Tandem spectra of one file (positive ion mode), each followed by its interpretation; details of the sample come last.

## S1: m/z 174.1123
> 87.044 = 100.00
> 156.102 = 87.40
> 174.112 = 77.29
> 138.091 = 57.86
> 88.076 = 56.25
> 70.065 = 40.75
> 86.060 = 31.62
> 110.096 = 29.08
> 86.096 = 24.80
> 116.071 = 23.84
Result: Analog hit: a known compound | CC(CO)NCCCC(=O)O | [M+H]+ | delta +12.0000 | +C. So [M+H]+ of C8H15NO3. The scaffold is a hypothesis. Retention time: 0.3 min.
Assigned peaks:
m/z 174.112 C8H16NO3+ precursor
m/z 156.102 C8H14NO2+
m/z 138.091 C8H12NO+
m/z 116.071 C5H10NO2+
m/z 110.096 C7H12N+
m/z 88.076 C4H10NO+
m/z 87.044 C4H7O2+
m/z 86.060 C4H8NO+
m/z 70.065 C4H8N+

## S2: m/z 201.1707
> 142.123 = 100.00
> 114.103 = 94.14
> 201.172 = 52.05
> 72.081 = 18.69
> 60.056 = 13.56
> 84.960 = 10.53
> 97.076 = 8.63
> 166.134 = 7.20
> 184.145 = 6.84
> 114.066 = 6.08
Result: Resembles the [M+NH4]+ spectrum of a known compound (CC(O)CNCCc1c[nH]cn1, m/z 187.1553); the precursor differs by +CH2. So [M+NH4]+ of C9H17N3O. Probably one more CH2 (methylated form or homolog); the site is not known. The scaffold is a hypothesis. Retention time: 0.3 min.
Assigned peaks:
m/z 201.172 C9H21N4O+ precursor
m/z 184.145 C9H18N3O+
m/z 166.134 C9H16N3+
m/z 142.123 C8H16NO+
m/z 114.103 C5H12N3+
m/z 97.076 C5H9N2+
m/z 72.081 C4H10N+

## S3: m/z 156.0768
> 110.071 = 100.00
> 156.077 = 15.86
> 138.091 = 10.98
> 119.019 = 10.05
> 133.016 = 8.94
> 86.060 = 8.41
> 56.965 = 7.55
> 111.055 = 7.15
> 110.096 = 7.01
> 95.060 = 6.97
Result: C6H10N3O2+; most likely C6H9N3O2 as [M+H]+. No structure assigned. Estimated probability 0.90. Retention time: 0.3 min.
Structure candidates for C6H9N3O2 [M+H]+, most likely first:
histidine, NC(Cc1c[nH]cn1)C(=O)O: 35%
Cc1ncc(N)n1CC(=O)O (in silico): 4%
3-Imidazolyl-alanine, NC(Cc1ncc[nH]1)C(=O)O: 3%
other: 58%
Assigned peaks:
m/z 156.077 C6H10N3O2+ precursor
m/z 111.055 C5H7N2O+
m/z 110.071 C5H8N3+
m/z 95.060 C5H7N2+
m/z 86.060 C4H8NO+

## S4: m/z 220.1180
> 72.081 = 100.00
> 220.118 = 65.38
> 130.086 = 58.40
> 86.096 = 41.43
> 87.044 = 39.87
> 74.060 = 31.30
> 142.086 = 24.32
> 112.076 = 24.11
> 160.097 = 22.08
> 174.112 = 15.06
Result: C9H18NO5+; most likely C9H17NO5 as [M+H]+. No structure assigned. Estimated probability 0.95. Retention time: 0.3 min.
Assigned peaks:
m/z 220.118 C9H18NO5+ precursor
m/z 174.112 C8H16NO3+
m/z 160.097 C7H14NO3+
m/z 142.086 C7H12NO2+
m/z 130.086 C6H12NO2+
m/z 112.076 C6H10NO+
m/z 87.044 C4H7O2+
m/z 86.096 C5H12N+
m/z 74.060 C3H8NO+
m/z 72.081 C4H10N+

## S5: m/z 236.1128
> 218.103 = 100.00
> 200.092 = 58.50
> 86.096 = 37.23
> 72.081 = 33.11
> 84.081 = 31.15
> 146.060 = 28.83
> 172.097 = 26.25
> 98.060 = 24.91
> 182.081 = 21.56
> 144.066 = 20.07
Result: C9H18NO6+; most likely C9H17NO6 as [M+H]+. No structure assigned. Estimated probability 0.94. Retention time: 0.3 min.
Assigned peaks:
m/z 218.103 C9H16NO5+
m/z 200.092 C9H14NO4+
m/z 182.081 C9H12NO3+
m/z 172.097 C8H14NO3+
m/z 146.060 C9H8NO+
m/z 144.066 C6H10NO3+
m/z 98.060 C5H8NO+
m/z 86.096 C5H12N+
m/z 84.081 C5H10N+
m/z 72.081 C4H10N+

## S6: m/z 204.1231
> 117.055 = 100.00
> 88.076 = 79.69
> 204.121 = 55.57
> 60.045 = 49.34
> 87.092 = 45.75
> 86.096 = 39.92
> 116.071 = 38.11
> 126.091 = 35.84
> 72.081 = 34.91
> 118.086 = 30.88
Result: No confident match or formula. Retention time: 0.4 min.

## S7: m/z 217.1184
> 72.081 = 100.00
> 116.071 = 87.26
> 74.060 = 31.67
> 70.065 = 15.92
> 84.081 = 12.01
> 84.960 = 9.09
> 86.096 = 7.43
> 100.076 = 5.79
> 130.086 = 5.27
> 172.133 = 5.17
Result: C9H17N2O4+; most likely C9H16N2O4 as [M+H]+. No structure assigned. Likely class: Carboxylic acids and derivatives. Estimated probability 0.98. Retention time: 0.4 min.
Structure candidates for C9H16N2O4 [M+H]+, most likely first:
H-thr-pro-oh, CC(O)C(N)C(=O)N1CCCC1C(=O)O: 30%
other: 70%
Assigned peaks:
m/z 130.086 C6H12NO2+
m/z 116.071 C5H10NO2+
m/z 100.076 C5H10NO+
m/z 86.096 C5H12N+
m/z 84.081 C5H10N+
m/z 74.060 C3H8NO+
m/z 72.081 C4H10N+
m/z 70.065 C4H8N+

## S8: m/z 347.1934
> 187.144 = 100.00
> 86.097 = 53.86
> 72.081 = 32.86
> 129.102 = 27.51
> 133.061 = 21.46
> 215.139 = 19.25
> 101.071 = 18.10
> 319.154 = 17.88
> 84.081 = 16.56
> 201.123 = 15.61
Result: C14H27N4O6+; most likely C14H26N4O6 as [M+H]+. No structure assigned. Estimated probability 0.95. Retention time: 0.4 min.
Assigned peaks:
m/z 215.139 C10H19N2O3+
m/z 201.123 C9H17N2O3+
m/z 187.144 C9H19N2O2+
m/z 133.061 C4H9N2O3+
m/z 129.102 C6H13N2O+
m/z 101.071 C4H9N2O+
m/z 86.097 C5H12N+
m/z 84.081 C5H10N+
m/z 72.081 C4H10N+

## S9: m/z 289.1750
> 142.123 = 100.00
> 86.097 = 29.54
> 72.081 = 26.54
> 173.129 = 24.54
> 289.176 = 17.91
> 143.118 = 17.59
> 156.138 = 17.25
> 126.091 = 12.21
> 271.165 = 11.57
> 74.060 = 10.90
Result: C13H25N2O5+; most likely C13H24N2O5 as [M+H]+. No structure assigned. Likely class: Carboxylic acids and derivatives. Estimated probability 0.92. Retention time: 0.4 min.
Assigned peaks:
m/z 289.176 C13H25N2O5+ precursor
m/z 271.165 C13H23N2O4+
m/z 173.129 C8H17N2O2+
m/z 156.138 C9H18NO+
m/z 143.118 C7H15N2O+
m/z 142.123 C8H16NO+
m/z 126.091 C7H12NO+
m/z 86.097 C5H12N+
m/z 74.060 C3H8NO+
m/z 72.081 C4H10N+

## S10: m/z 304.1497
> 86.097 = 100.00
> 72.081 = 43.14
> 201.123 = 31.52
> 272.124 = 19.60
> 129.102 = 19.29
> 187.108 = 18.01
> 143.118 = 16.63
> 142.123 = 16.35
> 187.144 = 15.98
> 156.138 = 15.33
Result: C12H22N3O6+; most likely C12H21N3O6 as [M+H]+. No structure assigned. Estimated probability 0.92. Retention time: 0.4 min.
Assigned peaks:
m/z 272.124 C11H18N3O5+
m/z 201.123 C9H17N2O3+
m/z 187.144 C9H19N2O2+
m/z 187.108 C8H15N2O3+
m/z 156.138 C9H18NO+
m/z 143.118 C7H15N2O+
m/z 142.123 C8H16NO+
m/z 129.102 C6H13N2O+
m/z 86.097 C5H12N+
m/z 72.081 C4H10N+

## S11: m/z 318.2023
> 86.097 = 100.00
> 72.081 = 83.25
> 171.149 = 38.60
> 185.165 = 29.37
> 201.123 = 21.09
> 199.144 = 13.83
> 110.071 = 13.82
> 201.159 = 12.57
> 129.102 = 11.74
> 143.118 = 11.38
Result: C14H28N3O5+; most likely C14H27N3O5 as [M+H]+. No structure assigned. Estimated probability 0.94. Retention time: 0.5 min.
Assigned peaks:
m/z 201.159 C10H21N2O2+
m/z 201.123 C9H17N2O3+
m/z 199.144 C10H19N2O2+
m/z 185.165 C10H21N2O+
m/z 171.149 C9H19N2O+
m/z 143.118 C7H15N2O+
m/z 129.102 C6H13N2O+
m/z 110.071 C5H8N3+
m/z 86.097 C5H12N+
m/z 72.081 C4H10N+

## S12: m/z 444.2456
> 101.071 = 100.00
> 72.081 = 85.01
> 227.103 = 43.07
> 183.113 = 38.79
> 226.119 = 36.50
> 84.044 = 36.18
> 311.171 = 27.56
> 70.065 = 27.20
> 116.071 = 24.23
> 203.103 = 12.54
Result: C19H34N5O7+; most likely C19H33N5O7 as [M+H]+. No structure assigned. Likely class: Carboxylic acids and derivatives. Estimated probability 0.99. Retention time: 0.5 min.
Structure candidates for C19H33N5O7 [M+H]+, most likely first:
CC(C)C(N)C(=O)NC(C(=O)NC(CCC(N)=O)C(=O)N1CCCC1C(=O)O)C(C)O (in silico): 12%
other: 88%
Assigned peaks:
m/z 311.171 C14H23N4O4+
m/z 227.103 C10H15N2O4+
m/z 226.119 C10H16N3O3+
m/z 203.103 C8H15N2O4+
m/z 183.113 C9H15N2O2+
m/z 116.071 C5H10NO2+
m/z 101.071 C4H9N2O+
m/z 84.044 C4H6NO+
m/z 72.081 C4H10N+
m/z 70.065 C4H8N+

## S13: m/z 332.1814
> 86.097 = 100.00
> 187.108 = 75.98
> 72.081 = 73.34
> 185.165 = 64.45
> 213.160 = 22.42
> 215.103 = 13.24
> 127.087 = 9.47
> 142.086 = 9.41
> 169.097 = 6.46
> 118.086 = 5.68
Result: C14H26N3O6+; most likely C14H25N3O6 as [M+H]+. No structure assigned. Estimated probability 0.94. Retention time: 0.7 min.
Assigned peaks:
m/z 215.103 C9H15N2O4+
m/z 213.160 C11H21N2O2+
m/z 187.108 C8H15N2O3+
m/z 185.165 C10H21N2O+
m/z 169.097 C8H13N2O2+
m/z 142.086 C7H12NO2+
m/z 127.087 C6H11N2O+
m/z 118.086 C5H12NO2+
m/z 86.097 C5H12N+
m/z 72.081 C4H10N+

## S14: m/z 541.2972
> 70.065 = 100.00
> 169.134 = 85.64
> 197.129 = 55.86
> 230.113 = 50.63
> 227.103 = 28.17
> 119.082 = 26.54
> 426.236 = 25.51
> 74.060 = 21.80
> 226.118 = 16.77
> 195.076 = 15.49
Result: C24H41N6O8+; most likely C24H40N6O8 as [M+H]+. No structure assigned. Likely class: Polypeptides. Estimated probability 1.00. Retention time: 0.9 min.
Structure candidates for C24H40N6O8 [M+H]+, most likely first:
CC(C)C(NC(=O)C1CCCN1)C(=O)NC(C(=O)NC(CCC(N)=O)C(=O)N1CCCC1C(=O)O)C(C)O (in silico): 15%
other: 85%
Assigned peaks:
m/z 230.113 C9H16N3O4+
m/z 226.118 C10H16N3O3+
m/z 197.129 C10H17N2O2+
m/z 195.076 C9H11N2O3+
m/z 169.134 C9H17N2O+
m/z 119.082 C4H11N2O2+
m/z 74.060 C3H8NO+
m/z 70.065 C4H8N+

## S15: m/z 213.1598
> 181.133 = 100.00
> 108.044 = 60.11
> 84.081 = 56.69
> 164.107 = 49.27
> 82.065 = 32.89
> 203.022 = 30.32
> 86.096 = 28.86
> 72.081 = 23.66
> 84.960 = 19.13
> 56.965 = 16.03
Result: The ion is C11H21N2O2+. Estimated probability 0.95. Retention time: 1.0 min.
Assigned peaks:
m/z 181.133 C10H17N2O+
m/z 164.107 C10H14NO+
m/z 108.044 C6H6NO+
m/z 86.096 C5H12N+
m/z 84.081 C5H10N+
m/z 82.065 C5H8N+
m/z 72.081 C4H10N+

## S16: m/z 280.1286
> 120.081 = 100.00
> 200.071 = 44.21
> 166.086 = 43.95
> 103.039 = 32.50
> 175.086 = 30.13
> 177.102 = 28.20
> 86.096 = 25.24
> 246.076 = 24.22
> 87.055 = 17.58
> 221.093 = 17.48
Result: Formula C13H17N3O4, ion [M+H]+. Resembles asparaginyl-phenylalanine (NC(=O)CC(N)C(=O)NC(Cc1ccccc1)C(=O)O) but not peak for peak; possibly an isomer. Retention time: 1.0 min.
Assigned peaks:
m/z 221.093 C11H13N2O3+
m/z 200.071 C12H10NO2+
m/z 177.102 C10H13N2O+
m/z 175.086 C10H11N2O+
m/z 166.086 C9H12NO2+
m/z 120.081 C8H10N+
m/z 87.055 C3H7N2O+
m/z 86.096 C5H12N+

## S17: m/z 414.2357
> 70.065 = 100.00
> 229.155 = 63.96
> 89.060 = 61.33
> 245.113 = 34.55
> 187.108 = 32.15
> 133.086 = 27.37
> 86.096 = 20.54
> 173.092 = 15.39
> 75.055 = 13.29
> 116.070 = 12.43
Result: C18H32N5O6+; most likely C18H31N5O6 as [M+H]+. No structure assigned. Estimated probability 0.96. Retention time: 1.1 min.
Assigned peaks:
m/z 245.113 C10H17N2O5+
m/z 229.155 C11H21N2O3+
m/z 187.108 C8H15N2O3+
m/z 173.092 C7H13N2O3+
m/z 116.070 C5H10NO2+
m/z 89.060 C4H9O2+
m/z 86.096 C5H12N+
m/z 75.055 C2H7N2O+
m/z 70.065 C4H8N+

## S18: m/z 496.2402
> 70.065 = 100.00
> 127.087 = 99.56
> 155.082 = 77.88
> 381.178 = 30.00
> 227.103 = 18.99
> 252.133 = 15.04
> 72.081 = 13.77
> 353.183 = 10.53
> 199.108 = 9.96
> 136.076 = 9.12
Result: C22H34N5O8+; most likely C22H33N5O8 as [M+H]+. No structure assigned. Likely class: Polypeptides. Estimated probability 0.96. Retention time: 1.2 min.
Structure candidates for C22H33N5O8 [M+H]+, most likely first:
NCC(=O)N1CCCC1C(=O)N1CCCC1C(=O)NC(CCC(=O)O)C(=O)N1CCCC1C(=O)O (in silico): 20%
other: 80%
Assigned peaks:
m/z 381.178 C17H25N4O6+
m/z 353.183 C16H25N4O5+
m/z 252.133 C12H18N3O3+
m/z 227.103 C10H15N2O4+
m/z 199.108 C9H15N2O3+
m/z 155.082 C7H11N2O2+
m/z 136.076 C8H10NO+
m/z 127.087 C6H11N2O+
m/z 72.081 C4H10N+
m/z 70.065 C4H8N+

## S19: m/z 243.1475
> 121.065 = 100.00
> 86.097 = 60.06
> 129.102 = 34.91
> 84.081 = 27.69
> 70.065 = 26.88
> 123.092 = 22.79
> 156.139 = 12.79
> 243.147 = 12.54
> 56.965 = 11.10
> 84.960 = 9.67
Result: The ion is C15H19N2O+. Estimated probability 0.99. Retention time: 1.2 min.
Assigned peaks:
m/z 243.147 C15H19N2O+ precursor
m/z 129.102 C6H13N2O+
m/z 123.092 C7H11N2+
m/z 121.065 C8H9O+
m/z 86.097 C5H12N+
m/z 84.081 C5H10N+
m/z 70.065 C4H8N+

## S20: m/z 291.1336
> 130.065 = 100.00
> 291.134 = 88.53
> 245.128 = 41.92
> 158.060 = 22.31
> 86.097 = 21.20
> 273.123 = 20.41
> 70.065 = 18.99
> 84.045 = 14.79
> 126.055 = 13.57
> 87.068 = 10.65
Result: C15H19N2O4+; most likely C15H18N2O4 as [M+H]+. No structure assigned. Estimated probability 0.95. Retention time: 1.2 min.
Assigned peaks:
m/z 291.134 C15H19N2O4+ precursor
m/z 273.123 C15H17N2O3+
m/z 245.128 C14H17N2O2+
m/z 158.060 C10H8NO+
m/z 130.065 C9H8N+
m/z 126.055 C6H8NO2+
m/z 86.097 C5H12N+
m/z 84.045 C4H6NO+
m/z 70.065 C4H8N+

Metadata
Sample origin: Homo sapiens
Acquired on: Q Exactive
Study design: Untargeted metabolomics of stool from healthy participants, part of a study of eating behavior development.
Extract: ethanol-water (9:1)
Clinical group: healthy
Material: stool
Method: C18 RP-UHPLC, Q Exactive, positive mode
Title: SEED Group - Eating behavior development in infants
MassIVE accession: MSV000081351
